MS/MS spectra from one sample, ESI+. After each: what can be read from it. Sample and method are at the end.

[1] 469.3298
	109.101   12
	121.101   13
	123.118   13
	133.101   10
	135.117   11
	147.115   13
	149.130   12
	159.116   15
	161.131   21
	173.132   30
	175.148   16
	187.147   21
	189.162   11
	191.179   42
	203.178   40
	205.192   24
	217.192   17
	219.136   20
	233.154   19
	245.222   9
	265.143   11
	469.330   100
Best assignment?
The ion is C30H45O4+. Likely class: Prenol lipids. RT = 5.9 min.
Fragment ions: m/z 109.101 C8H13+ | m/z 121.101 C9H13+ | m/z 133.101 C10H13+ | m/z 159.116 C12H15+ | m/z 161.131 C12H17+ | m/z 173.132 C13H17+ | m/z 175.148 C13H19+ | m/z 187.147 C14H19+ | m/z 189.162 C14H21+ | m/z 191.179 C14H23+ | m/z 203.178 C15H23+ | m/z 219.136 C14H19O2+ | m/z 265.143 C15H21O4+ | m/z 469.330 C30H45O4+ (precursor)

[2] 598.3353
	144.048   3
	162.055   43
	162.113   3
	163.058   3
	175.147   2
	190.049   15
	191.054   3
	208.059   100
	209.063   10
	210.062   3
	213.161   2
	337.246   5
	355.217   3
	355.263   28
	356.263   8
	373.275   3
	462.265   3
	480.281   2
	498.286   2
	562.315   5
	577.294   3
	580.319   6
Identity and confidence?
Unassigned. RT = 6.2 min

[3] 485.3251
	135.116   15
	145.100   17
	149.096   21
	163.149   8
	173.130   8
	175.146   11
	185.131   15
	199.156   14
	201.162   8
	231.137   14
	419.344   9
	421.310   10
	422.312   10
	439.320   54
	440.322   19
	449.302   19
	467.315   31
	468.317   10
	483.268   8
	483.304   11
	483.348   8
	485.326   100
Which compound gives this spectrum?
The ion is C30H45O5+. RT = 6.3 min.
Fragment ions: m/z 135.116 C10H15+ | m/z 145.100 C11H13+ | m/z 149.096 C10H13O+ | m/z 185.131 C14H17+ | m/z 201.162 C15H21+ | m/z 231.137 C15H19O2+ | m/z 421.310 C29H41O2+ loss of CH2O2 + H2O | m/z 439.320 C29H43O3+ loss of CH2O2 | m/z 449.302 C30H41O3+ loss of 2 H2O | m/z 467.315 C30H43O4+ loss of H2O | m/z 485.326 C30H45O5+ (precursor)

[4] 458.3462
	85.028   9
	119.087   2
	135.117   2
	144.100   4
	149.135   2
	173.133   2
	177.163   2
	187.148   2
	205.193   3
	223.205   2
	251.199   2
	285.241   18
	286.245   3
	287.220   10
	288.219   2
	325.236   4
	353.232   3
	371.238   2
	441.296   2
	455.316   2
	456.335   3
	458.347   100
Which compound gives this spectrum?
CAR 18:1;O2, C25H47NO6, [M+H]+; acylcarnitine by its class-specific fragments. RT = 6.5 min.
Fragment ions: m/z 85.028 C4H5O2+ | m/z 135.117 C10H15+ | m/z 177.163 C13H21+ | m/z 187.148 C14H19+ | m/z 223.205 C15H27O+ | m/z 251.199 C16H27O2+ | m/z 285.241 C17H33O3+ | m/z 287.220 C16H31O4+ | m/z 325.236 C19H33O4+ | m/z 458.347 C25H48NO6+ (precursor)

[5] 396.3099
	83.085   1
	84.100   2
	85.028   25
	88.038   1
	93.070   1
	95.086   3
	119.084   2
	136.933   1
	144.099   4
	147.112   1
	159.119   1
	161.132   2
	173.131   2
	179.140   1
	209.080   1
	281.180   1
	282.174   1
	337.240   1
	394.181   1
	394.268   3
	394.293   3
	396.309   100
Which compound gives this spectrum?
The ion is C23H42NO4+. Likely class: Fatty Acyls. RT = 6.6 min.
Fragment ions: m/z 83.085 C6H11+ | m/z 85.028 C4H5O2+ | m/z 93.070 C7H9+ | m/z 95.086 C7H11+ | m/z 161.132 C12H17+ | m/z 173.131 C13H17+ | m/z 209.080 C11H13O4+ | m/z 396.309 C23H42NO4+ (precursor)

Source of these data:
Sample origin: Mus musculus
Mass spectrometer: maXis
Material: feces
Treatment: saline, Streptococcus
Title: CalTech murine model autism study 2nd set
